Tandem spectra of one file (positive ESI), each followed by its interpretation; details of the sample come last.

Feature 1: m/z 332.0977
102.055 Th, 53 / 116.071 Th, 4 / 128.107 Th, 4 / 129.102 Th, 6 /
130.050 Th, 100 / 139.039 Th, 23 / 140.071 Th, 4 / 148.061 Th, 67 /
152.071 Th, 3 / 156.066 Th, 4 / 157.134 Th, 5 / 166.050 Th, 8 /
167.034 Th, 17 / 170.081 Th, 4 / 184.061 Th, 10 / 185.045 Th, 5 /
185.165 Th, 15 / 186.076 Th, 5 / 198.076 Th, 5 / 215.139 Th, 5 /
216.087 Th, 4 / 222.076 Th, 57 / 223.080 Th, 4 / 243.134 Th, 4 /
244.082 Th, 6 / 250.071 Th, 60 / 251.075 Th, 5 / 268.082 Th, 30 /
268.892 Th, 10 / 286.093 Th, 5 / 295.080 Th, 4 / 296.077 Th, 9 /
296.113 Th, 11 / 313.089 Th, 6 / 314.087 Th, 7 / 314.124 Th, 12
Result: Composition C13H18NO9+; not identified further. Likely class: Carboxylic acids and derivatives. Elutes at 0.8 min.
Annotated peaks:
314.087 = C13H16NO8+ loss of H2O
296.077 = C13H14NO7+ loss of 2 H2O
286.093 = C12H16NO7+ loss of CH2O2
268.082 = C12H14NO6+ loss of CH2O2 + H2O
250.071 = C12H12NO5+ loss of CH6O4
244.082 = C10H14NO6+ loss of C3H4O3
222.076 = C11H12NO4+ loss of C2H6O5
198.076 = C9H12NO4+ loss of C4H6O5
186.076 = C8H12NO4+ loss of C5H6O5
185.045 = C8H9O5+ loss of C5H9NO4
184.061 = C8H10NO4+ loss of C5H8O5
167.034 = C8H7O4+ loss of C5H11NO5
166.050 = C8H8NO3+ loss of C5H10O6
148.061 = C5H10NO4+ loss of C8H8O5
140.071 = C7H10NO2+ loss of C6H8O7
139.039 = C7H7O3+ loss of C6H11NO6
130.050 = C5H8NO3+
128.107 = C7H14NO+
102.055 = C4H8NO2+

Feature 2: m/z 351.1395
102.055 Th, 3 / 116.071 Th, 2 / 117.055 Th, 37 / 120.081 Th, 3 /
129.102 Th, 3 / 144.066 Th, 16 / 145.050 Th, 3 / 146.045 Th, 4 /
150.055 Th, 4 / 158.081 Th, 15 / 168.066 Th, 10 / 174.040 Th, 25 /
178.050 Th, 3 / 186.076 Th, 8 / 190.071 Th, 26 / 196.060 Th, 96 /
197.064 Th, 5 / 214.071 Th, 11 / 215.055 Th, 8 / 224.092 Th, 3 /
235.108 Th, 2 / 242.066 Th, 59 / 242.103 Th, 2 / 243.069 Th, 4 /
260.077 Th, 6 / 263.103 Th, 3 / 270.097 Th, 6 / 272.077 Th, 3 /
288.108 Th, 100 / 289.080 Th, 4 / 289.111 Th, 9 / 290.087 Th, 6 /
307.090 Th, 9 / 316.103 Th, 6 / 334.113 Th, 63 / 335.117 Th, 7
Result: Likely formula C13H19NO9 ([M+NH4]+, ion C13H23N2O9+). Elutes at 1.2 min.
Annotated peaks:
334.113 = C13H20NO9+ loss of NH3
316.103 = C13H18NO8+ loss of H2O + NH3
290.087 = C11H16NO8+ loss of C2H7NO
288.108 = C12H18NO7+ loss of CH5NO2
270.097 = C12H16NO6+ loss of CH7NO3
260.077 = C10H14NO7+ loss of C3H9NO2
242.066 = C10H12NO6+ loss of C3H11NO3
215.055 = C9H11O6+ loss of C4H12N2O3
214.071 = C9H12NO5+ loss of C4H11NO4
190.071 = C7H12NO5+ loss of C6H11NO4
186.076 = C8H12NO4+ loss of C5H11NO5
174.040 = C6H8NO5+ loss of C7H15NO4
168.066 = C8H10NO3+ loss of C5H13NO6
158.081 = C7H12NO3+ loss of C6H11NO6
146.045 = C5H8NO4+
144.066 = C6H10NO3+
117.055 = C5H9O3+

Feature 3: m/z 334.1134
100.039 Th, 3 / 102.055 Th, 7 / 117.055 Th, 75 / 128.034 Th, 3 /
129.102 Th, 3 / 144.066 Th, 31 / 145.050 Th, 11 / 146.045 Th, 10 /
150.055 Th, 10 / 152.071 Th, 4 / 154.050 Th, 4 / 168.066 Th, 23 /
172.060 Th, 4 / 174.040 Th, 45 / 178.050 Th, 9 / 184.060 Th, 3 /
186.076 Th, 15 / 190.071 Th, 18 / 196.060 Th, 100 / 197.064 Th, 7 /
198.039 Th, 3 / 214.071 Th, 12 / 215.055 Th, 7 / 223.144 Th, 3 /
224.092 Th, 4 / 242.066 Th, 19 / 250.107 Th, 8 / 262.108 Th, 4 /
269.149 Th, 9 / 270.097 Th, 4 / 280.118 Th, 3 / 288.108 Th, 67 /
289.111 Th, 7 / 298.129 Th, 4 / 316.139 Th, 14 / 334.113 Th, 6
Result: Composition C13H20NO9+; not identified further. Likely class: Carboxylic acids and derivatives. Elutes at 1.3 min.
Annotated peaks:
334.113 = C13H20NO9+ precursor
288.108 = C12H18NO7+ loss of CH2O2
270.097 = C12H16NO6+ loss of CH2O2 + H2O
242.066 = C10H12NO6+ loss of C3H8O3
215.055 = C9H11O6+ loss of C4H9NO3
214.071 = C9H12NO5+ loss of C4H8O4
196.060 = C9H10NO4+ loss of C4H10O5
190.071 = C7H12NO5+ loss of C6H8O4
186.076 = C8H12NO4+ loss of C5H8O5
178.050 = C9H8NO3+ loss of C4H12O6
174.040 = C6H8NO5+ loss of C7H12O4
168.066 = C8H10NO3+ loss of C5H10O6
150.055 = C8H8NO2+ loss of C5H12O7
146.045 = C5H8NO4+ loss of C8H12O5
145.050 = C6H9O4+ loss of C7H11NO5
144.066 = C6H10NO3+ loss of C7H10O6
117.055 = C5H9O3+
102.055 = C4H8NO2+

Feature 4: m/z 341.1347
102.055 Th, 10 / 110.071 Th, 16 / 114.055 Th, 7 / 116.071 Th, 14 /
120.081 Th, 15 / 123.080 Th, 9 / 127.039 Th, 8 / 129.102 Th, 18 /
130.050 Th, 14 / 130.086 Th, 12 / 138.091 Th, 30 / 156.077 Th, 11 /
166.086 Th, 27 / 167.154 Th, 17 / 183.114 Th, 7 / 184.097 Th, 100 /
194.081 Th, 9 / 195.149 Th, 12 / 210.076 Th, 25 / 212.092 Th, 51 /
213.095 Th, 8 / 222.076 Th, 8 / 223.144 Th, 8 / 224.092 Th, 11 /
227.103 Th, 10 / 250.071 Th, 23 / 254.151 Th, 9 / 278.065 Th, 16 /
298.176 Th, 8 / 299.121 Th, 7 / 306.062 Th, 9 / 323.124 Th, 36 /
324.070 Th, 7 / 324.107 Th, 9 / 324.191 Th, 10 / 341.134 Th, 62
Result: Composition C15H21N2O7+; not identified further. Elutes at 1.3 min.
Annotated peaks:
341.134 = C15H21N2O7+ precursor
324.107 = C15H18NO7+ loss of NH3
323.124 = C15H19N2O6+ loss of H2O
278.065 = C13H12NO6+ loss of C2H9NO
250.071 = C12H12NO5+ loss of C3H9NO2
227.103 = C10H15N2O4+ loss of C5H6O3
224.092 = C11H14NO4+ loss of C4H7NO3
223.144 = C12H19N2O2+ loss of C3H2O5
222.076 = C11H12NO4+ loss of C4H9NO3
212.092 = C10H14NO4+ loss of C5H7NO3
210.076 = C10H12NO4+ loss of C5H9NO3
195.149 = C11H19N2O+ loss of C4H2O6
194.081 = C10H12NO3+ loss of C5H9NO4
184.097 = C9H14NO3+ loss of C6H7NO4
183.114 = C9H15N2O2+ loss of C6H6O5
166.086 = C9H12NO2+ loss of C6H9NO5
138.091 = C8H12NO+
130.086 = C6H12NO2+
130.050 = C5H8NO3+
129.102 = C6H13N2O+
127.039 = C6H7O3+
123.080 = C8H11O+
116.071 = C5H10NO2+
114.055 = C5H8NO2+
102.055 = C4H8NO2+

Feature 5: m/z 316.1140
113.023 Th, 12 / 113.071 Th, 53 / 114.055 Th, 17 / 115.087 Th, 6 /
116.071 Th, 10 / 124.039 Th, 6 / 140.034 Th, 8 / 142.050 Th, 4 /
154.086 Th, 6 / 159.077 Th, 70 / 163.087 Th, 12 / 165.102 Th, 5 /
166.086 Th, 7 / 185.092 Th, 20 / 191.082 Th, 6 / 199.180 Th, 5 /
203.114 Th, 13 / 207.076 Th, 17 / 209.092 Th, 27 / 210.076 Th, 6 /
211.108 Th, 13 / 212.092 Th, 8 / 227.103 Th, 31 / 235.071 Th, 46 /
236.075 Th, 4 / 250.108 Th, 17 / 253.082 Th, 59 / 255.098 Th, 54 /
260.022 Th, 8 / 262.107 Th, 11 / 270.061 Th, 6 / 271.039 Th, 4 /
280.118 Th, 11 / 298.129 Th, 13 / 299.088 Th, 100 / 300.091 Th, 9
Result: Likely formula C12H17N3O7 ([M+H]+, ion C12H18N3O7+). Likely class: Carboxylic acids and derivatives. Elutes at 1.3 min.
Annotated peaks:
299.088 = C12H15N2O7+ loss of NH3
270.061 = C11H12NO7+ loss of CH6N2
255.098 = C11H15N2O5+ loss of CH3NO2
253.082 = C11H13N2O5+ loss of CH5NO2
235.071 = C11H11N2O4+ loss of CH7NO3
227.103 = C10H15N2O4+ loss of C2H3NO3
212.092 = C10H14NO4+ loss of C2H4N2O3
211.108 = C10H15N2O3+ loss of C2H3NO4
210.076 = C10H12NO4+ loss of C2H6N2O3
209.092 = C10H13N2O3+ loss of C2H5NO4
207.076 = C10H11N2O3+ loss of C2H7NO4
191.082 = C10H11N2O2+ loss of C2H7NO5
185.092 = C8H13N2O3+ loss of C4H5NO4
166.086 = C9H12NO2+ loss of C3H6N2O5
165.102 = C9H13N2O+ loss of C3H5NO6
163.087 = C9H11N2O+ loss of C3H7NO6
159.077 = C6H11N2O3+ loss of C6H7NO4
154.086 = C8H12NO2+ loss of C4H6N2O5
142.050 = C6H8NO3+ loss of C6H10N2O4
140.034 = C6H6NO3+ loss of C6H12N2O4
124.039 = C6H6NO2+ loss of C6H12N2O5
116.071 = C5H10NO2+
115.087 = C5H11N2O+
114.055 = C5H8NO2+
113.071 = C5H9N2O+
113.023 = C5H5O3+

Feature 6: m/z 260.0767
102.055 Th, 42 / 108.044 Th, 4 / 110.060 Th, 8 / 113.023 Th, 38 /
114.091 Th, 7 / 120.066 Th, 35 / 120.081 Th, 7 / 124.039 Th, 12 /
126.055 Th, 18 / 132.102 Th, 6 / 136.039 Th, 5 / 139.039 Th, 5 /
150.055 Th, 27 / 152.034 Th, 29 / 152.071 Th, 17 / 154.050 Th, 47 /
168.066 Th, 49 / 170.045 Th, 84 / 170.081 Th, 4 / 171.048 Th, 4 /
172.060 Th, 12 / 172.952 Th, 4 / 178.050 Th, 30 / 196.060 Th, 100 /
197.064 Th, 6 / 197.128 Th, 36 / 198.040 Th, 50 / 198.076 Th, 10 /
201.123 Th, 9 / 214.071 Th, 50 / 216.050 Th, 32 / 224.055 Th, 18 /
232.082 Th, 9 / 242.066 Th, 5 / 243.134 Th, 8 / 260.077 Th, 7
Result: Composition C10H14NO7+; not identified further. Likely class: Carboxylic acids and derivatives. Elutes at 1.5 min.
Annotated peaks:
260.077 = C10H14NO7+ precursor
242.066 = C10H12NO6+ loss of H2O
232.082 = C9H14NO6+ loss of CO
224.055 = C10H10NO5+ loss of 2 H2O
216.050 = C8H10NO6+ loss of C2H4O
214.071 = C9H12NO5+ loss of CH2O2
198.076 = C9H12NO4+ loss of CH2O3
198.040 = C8H8NO5+ loss of C2H6O2
196.060 = C9H10NO4+ loss of CH2O2 + H2O
178.050 = C9H8NO3+ loss of CH6O4
172.060 = C7H10NO4+ loss of C3H4O3
170.081 = C8H12NO3+ loss of C2H2O4
170.045 = C7H8NO4+ loss of C3H6O3
168.066 = C8H10NO3+ loss of C2H4O4
154.050 = C7H8NO3+ loss of C3H6O4
152.071 = C8H10NO2+ loss of C2H4O5
152.034 = C7H6NO3+ loss of C3H8O4
150.055 = C8H8NO2+ loss of C2H6O5
139.039 = C7H7O3+ loss of C3H7NO4
136.039 = C7H6NO2+ loss of C3H8O5
126.055 = C6H8NO2+ loss of C4H6O5
124.039 = C6H6NO2+ loss of C4H8O5
114.091 = C6H12NO+ loss of C4H2O6
113.023 = C5H5O3+ loss of C5H9NO4
110.060 = C6H8NO+ loss of C4H6O6
102.055 = C4H8NO2+ loss of C6H6O5

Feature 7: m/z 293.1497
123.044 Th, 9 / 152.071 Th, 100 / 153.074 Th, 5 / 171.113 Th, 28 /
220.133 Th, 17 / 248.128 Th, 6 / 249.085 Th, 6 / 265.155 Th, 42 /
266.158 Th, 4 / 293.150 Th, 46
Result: Likely formula C15H20N2O4 ([M+H]+, ion C15H21N2O4+). Elutes at 1.7 min.
Annotated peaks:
293.150 = C15H21N2O4+ precursor
265.155 = C14H21N2O3+ loss of CO
248.128 = C14H18NO3+ loss of CH3NO
220.133 = C13H18NO2+ loss of C2H3NO2
171.113 = C8H15N2O2+ loss of C7H6O2
152.071 = C8H10NO2+ loss of C7H11NO2
123.044 = C7H7O2+ loss of C8H14N2O2
Chance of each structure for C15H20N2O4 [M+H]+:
CC(C)CC1NC(=O)C(Cc2ccc(O)c(O)c2)NC1=O (in silico), p=21%
not listed, p=79%

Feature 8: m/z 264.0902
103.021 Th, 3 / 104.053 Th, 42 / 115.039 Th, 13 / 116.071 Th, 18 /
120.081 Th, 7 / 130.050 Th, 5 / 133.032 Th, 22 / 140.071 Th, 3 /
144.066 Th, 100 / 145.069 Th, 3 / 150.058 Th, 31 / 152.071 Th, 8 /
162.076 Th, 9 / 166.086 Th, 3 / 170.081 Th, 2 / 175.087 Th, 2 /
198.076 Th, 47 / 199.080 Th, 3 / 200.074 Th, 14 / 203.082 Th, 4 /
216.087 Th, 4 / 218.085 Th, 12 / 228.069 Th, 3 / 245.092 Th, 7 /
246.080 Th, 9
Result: Likely formula C10H17NO5S ([M+H]+, ion C10H18NO5S+). Likely class: Carboxylic acids and derivatives. Elutes at 1.8 min.
Annotated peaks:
246.080 = C10H16NO4S+ loss of H2O
218.085 = C9H16NO3S+ loss of CH2O2
216.087 = C9H14NO5+ loss of CH4S
200.074 = C9H14NO2S+ loss of CH2O2 + H2O
198.076 = C9H12NO4+ loss of CH6OS
162.076 = C6H12NO4+ loss of C4H6OS
152.071 = C8H10NO2+ loss of C2H8O3S
150.058 = C5H12NO2S+ loss of C5H6O3
144.066 = C6H10NO3+ loss of C4H8O2S
133.032 = C5H9O2S+ loss of C5H9NO3
130.050 = C5H8NO3+ loss of C5H10O2S
116.071 = C5H10NO2+ loss of C5H8O3S
115.039 = C5H7O3+ loss of C5H11NO2S
104.053 = C4H10NS+ loss of C6H8O5

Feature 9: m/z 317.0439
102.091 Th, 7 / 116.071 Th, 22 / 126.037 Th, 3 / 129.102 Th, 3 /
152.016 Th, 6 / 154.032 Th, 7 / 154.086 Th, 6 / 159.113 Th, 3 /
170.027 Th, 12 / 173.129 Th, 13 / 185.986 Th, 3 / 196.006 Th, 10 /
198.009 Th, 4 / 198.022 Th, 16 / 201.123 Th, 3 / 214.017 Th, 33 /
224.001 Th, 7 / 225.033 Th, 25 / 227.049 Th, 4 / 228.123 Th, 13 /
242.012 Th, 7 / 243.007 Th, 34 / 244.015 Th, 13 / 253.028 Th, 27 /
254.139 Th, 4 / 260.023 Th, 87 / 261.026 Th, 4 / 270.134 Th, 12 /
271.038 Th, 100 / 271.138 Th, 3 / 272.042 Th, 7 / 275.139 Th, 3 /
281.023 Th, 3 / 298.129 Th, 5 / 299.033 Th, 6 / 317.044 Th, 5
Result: Likely formula C11H12N2O7S ([M+H]+, ion C11H13N2O7S+). Likely class: Carboxylic acids and derivatives. Elutes at 1.8 min.
Annotated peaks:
317.044 = C11H13N2O7S+ precursor
299.033 = C11H11N2O6S+ loss of H2O
271.038 = C10H11N2O5S+ loss of CH2O2
260.023 = C9H10NO6S+ loss of C2H3NO
253.028 = C10H9N2O4S+ loss of CH2O2 + H2O
244.015 = C8H8N2O5S+•
243.007 = C8H7N2O5S+ loss of C3H6O2
242.012 = C9H8NO5S+ loss of C2H5NO2
227.049 = C9H11N2O3S+ loss of C2H2O4
225.033 = C9H9N2O3S+ loss of C2H4O4
224.001 = C9H6NO4S+ loss of C2H7NO3
214.017 = C8H8NO4S+ loss of C3H5NO3
198.022 = C8H8NO3S+ loss of C3H5NO4
196.006 = C8H6NO3S+ loss of C3H7NO4
170.027 = C7H8NO2S+ loss of C4H5NO5
154.086 = C8H12NO2+ loss of C3HNO5S
154.032 = C7H8NOS+ loss of C4H5NO6
152.016 = C7H6NOS+ loss of C4H7NO6
116.071 = C5H10NO2+

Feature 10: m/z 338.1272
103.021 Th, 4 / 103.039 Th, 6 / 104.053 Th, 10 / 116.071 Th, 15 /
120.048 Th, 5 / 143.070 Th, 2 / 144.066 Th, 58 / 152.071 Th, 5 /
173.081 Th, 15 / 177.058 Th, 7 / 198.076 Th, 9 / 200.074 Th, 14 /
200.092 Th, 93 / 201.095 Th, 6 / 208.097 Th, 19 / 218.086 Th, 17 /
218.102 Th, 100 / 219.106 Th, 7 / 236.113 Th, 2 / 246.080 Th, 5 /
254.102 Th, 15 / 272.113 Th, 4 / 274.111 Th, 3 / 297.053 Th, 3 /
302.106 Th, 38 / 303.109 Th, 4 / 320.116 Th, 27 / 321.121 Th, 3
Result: Likely formula C13H23NO7S ([M+H]+, ion C13H24NO7S+). Elutes at 1.9 min.
Annotated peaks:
320.116 = C13H22NO6S+ loss of H2O
302.106 = C13H20NO5S+ loss of 2 H2O
254.102 = C12H16NO5+ loss of CH8O2S
246.080 = C10H16NO4S+ loss of C3H8O3
218.102 = C9H16NO5+ loss of C4H8O2S
208.097 = C11H14NO3+ loss of C2H10O4S
200.092 = C9H14NO4+ loss of C4H10O3S
200.074 = C9H14NO2S+ loss of C4H10O5
198.076 = C9H12NO4+ loss of C4H12O3S
177.058 = C7H13O3S+ loss of C6H11NO4
173.081 = C8H13O4+ loss of C5H11NO3S
152.071 = C8H10NO2+ loss of C5H14O5S
144.066 = C6H10NO3+ loss of C7H14O4S
120.048 = C4H10NOS+
116.071 = C5H10NO2+
104.053 = C4H10NS+
103.039 = C4H7O3+
103.021 = C4H7OS+

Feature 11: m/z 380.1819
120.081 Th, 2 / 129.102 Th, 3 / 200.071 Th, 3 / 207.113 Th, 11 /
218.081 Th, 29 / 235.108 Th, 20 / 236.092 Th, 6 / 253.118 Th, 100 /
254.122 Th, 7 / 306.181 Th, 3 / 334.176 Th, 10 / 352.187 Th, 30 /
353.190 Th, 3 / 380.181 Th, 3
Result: Likely formula C18H25N3O6 ([M+H]+, ion C18H26N3O6+). Elutes at 2.0 min.
Annotated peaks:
380.181 = C18H26N3O6+ precursor
352.187 = C17H26N3O5+ loss of CO
334.176 = C17H24N3O4+ loss of CH2O2
253.118 = C12H17N2O4+ loss of C6H9NO2
236.092 = C12H14NO4+ loss of C6H12N2O2
235.108 = C12H15N2O3+ loss of C6H11NO3
218.081 = C12H12NO3+ loss of C6H14N2O3
207.113 = C11H15N2O2+ loss of C7H11NO4

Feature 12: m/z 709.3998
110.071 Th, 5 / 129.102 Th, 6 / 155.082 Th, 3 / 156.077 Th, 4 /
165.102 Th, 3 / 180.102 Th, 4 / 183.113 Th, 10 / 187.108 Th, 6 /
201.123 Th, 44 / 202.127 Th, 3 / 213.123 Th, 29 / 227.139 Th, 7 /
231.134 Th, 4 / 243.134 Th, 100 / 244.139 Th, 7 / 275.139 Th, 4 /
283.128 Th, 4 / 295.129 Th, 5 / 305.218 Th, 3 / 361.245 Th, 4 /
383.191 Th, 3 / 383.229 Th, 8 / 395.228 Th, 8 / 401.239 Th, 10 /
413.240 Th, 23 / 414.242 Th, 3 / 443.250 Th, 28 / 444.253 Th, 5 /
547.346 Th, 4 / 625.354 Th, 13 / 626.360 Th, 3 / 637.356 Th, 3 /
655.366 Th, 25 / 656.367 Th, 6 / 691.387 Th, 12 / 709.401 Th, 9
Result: Formula only (level 4): C37H50F2N8O4, [M+H]+. Elutes at 2.1 min.
Annotated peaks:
709.401 = C37H51F2N8O4+ precursor
691.387 = C37H49F2N8O3+ loss of H2O
395.228 = C25H29F2N2+
361.245 = C22H31F2N2+
243.134 = C11H19N2O4+
227.139 = C11H19N2O3+
213.123 = C10H17N2O3+
201.123 = C9H17N2O3+
187.108 = C8H15N2O3+
183.113 = C9H15N2O2+
129.102 = C6H13N2O+
110.071 = C5H8N3+

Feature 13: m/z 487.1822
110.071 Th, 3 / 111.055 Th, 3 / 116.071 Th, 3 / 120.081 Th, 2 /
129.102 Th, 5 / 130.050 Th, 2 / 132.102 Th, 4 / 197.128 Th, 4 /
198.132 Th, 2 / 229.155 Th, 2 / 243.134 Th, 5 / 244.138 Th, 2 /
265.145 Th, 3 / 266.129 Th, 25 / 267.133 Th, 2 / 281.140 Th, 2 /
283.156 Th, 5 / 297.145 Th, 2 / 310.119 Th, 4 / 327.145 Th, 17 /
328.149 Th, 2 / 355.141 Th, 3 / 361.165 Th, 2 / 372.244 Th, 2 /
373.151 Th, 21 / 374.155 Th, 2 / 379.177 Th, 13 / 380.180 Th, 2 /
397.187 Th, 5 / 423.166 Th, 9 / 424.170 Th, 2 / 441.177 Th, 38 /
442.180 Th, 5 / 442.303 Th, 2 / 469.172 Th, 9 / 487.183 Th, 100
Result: Likely formula C23H26N4O8 ([M+H]+, ion C23H27N4O8+). Likely class: Carboxylic acids and derivatives. Elutes at 2.2 min.
Annotated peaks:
487.183 = C23H27N4O8+ precursor
469.172 = C23H25N4O7+ loss of H2O
441.177 = C22H25N4O6+ loss of CH2O2
423.166 = C22H23N4O5+ loss of CH2O2 + H2O
397.187 = C21H25N4O4+ loss of C2H2O4
373.151 = C18H21N4O5+ loss of C5H6O3
355.141 = C18H19N4O4+ loss of C5H8O4
310.119 = C17H16N3O3+ loss of C6H11NO5
297.145 = C14H21N2O5+ loss of C9H6N2O3
283.156 = C16H19N4O+
281.140 = C16H17N4O+
266.129 = C16H16N3O+
243.134 = C11H19N2O4+
229.155 = C11H21N2O3+
197.128 = C10H17N2O2+
132.102 = C6H14NO2+
130.050 = C5H8NO3+
129.102 = C6H13N2O+
116.071 = C5H10NO2+
111.055 = C5H7N2O+
110.071 = C5H8N3+

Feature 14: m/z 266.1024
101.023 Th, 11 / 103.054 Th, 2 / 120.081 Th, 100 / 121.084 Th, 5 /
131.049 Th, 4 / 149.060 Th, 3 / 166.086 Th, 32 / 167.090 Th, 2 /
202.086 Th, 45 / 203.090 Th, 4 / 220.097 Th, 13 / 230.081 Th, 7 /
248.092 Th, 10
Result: Composition C13H16NO5+; not identified further. Likely class: Carboxylic acids and derivatives. Elutes at 2.7 min.
Annotated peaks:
248.092 = C13H14NO4+ loss of H2O
230.081 = C13H12NO3+ loss of 2 H2O
220.097 = C12H14NO3+ loss of CH2O2
202.086 = C12H12NO2+ loss of CH2O2 + H2O
166.086 = C9H12NO2+ loss of C4H4O3
101.023 = C4H5O3+ loss of C9H11NO2

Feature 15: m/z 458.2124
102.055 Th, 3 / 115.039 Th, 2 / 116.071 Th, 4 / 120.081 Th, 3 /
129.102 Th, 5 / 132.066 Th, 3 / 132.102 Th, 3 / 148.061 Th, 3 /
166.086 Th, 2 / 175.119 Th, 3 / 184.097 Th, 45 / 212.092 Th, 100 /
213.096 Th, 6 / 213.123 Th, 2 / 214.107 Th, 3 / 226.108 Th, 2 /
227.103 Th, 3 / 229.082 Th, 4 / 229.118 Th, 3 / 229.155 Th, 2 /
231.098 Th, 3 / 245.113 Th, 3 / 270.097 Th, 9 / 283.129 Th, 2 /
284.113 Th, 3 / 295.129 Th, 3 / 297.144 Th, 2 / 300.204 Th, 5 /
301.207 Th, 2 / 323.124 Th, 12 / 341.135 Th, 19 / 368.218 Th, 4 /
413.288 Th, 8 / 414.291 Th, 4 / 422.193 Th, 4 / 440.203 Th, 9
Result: Likely formula C20H31N3O9 ([M+H]+, ion C20H32N3O9+). Likely class: Carboxylic acids and derivatives. Elutes at 2.7 min.
Annotated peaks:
440.203 = C20H30N3O8+ loss of H2O
422.193 = C20H28N3O7+ loss of 2 H2O
368.218 = C18H30N3O5+ loss of C2H2O4
341.135 = C15H21N2O7+ loss of C5H11NO2
323.124 = C15H19N2O6+ loss of C5H13NO3
270.097 = C12H16NO6+ loss of C8H16N2O3
229.082 = C9H13N2O5+
212.092 = C10H14NO4+
184.097 = C9H14NO3+
129.102 = C6H13N2O+
116.071 = C5H10NO2+

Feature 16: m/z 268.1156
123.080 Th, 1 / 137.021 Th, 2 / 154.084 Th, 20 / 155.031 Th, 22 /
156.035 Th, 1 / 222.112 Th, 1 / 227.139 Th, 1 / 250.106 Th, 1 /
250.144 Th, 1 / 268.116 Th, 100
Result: Likely formula C11H19NO5 ([M+Na]+, ion C11H19NNaO5+). Likely class: Carboxylic acids and derivatives. Elutes at 3.0 min.
Annotated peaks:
268.116 = C11H19NNaO5+ precursor
155.031 = C5H8NaO4+ loss of C6H11NO
154.084 = C6H13NNaO2+ loss of C5H6O3
137.021 = C5H6NaO3+ loss of C6H13NO2

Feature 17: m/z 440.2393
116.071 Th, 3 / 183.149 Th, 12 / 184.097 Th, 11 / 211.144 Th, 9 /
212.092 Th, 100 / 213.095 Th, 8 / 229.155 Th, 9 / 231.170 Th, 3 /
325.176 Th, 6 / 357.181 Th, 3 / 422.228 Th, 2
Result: Likely formula C21H33N3O7 ([M+H]+, ion C21H34N3O7+). Elutes at 3.4 min.
Annotated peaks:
325.176 = C16H25N2O5+ loss of C5H9NO2
229.155 = C11H21N2O3+
212.092 = C10H14NO4+
211.144 = C11H19N2O2+
184.097 = C9H14NO3+
183.149 = C10H19N2O+

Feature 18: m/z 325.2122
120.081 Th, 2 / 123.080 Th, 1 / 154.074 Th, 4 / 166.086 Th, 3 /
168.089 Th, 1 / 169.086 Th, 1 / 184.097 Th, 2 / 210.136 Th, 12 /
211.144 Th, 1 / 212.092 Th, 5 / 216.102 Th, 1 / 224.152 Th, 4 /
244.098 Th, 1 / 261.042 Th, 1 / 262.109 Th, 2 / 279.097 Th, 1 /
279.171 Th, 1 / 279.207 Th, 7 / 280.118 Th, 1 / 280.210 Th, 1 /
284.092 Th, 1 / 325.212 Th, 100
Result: Composition C17H29N2O4+; not identified further. Likely class: Carboxylic acids and derivatives. Elutes at 3.4 min.
Annotated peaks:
325.212 = C17H29N2O4+ precursor
279.207 = C16H27N2O2+ loss of CH2O2
279.171 = C15H23N2O3+ loss of C2H6O
224.152 = C12H20N2O2+•
212.092 = C10H14NO4+ loss of C7H15N
211.144 = C11H19N2O2+ loss of C6H10O2
210.136 = C11H18N2O2+•
184.097 = C9H14NO3+ loss of C8H15NO
169.086 = C9H13O3+ loss of C8H16N2O
166.086 = C9H12NO2+ loss of C8H17NO2
154.074 = C7H10N2O2+•
123.080 = C8H11O+

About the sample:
Sample origin: Streptomyces sp. BK561
Acquired on: Q Exactive
Material: culture supernatant
Medium: R2A
Extract: methanol-water (1:1)
Strain: Streptomyces sp. BK561
Method: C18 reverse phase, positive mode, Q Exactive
Study: Populus trees 153 microbial isolates
Tags: Populus tree, Plant-microbiome
